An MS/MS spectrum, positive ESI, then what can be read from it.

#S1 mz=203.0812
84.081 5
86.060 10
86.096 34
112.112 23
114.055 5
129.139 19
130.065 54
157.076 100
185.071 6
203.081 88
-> Ion formula C11H11N2O2+; adduct and structure open. Confidence 0.99. Observed at 65 s.
Possible structures for C11H10N2O2 [M+H]+ (probability): Imino-tryptophan, N=C(Cc1c[nH]c2ccccc12)C(=O)O 11%; something else 89%
Annotated peaks: 203.081 precursor; 185.071 C11H9N2O+ loss of H2O; 157.076 C10H9N2+ loss of CH2O2; 130.065 C9H8N+ loss of C2H3NO2; 114.055 C5H8NO2+ loss of C6H3N

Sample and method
Organism or sample type: Mus musculus
Acquired on: Q Exactive
Material: kidney
Genotype: Baat knockout
Extract: 70% methanol
Data set: BAAT knockout mouse metabolome
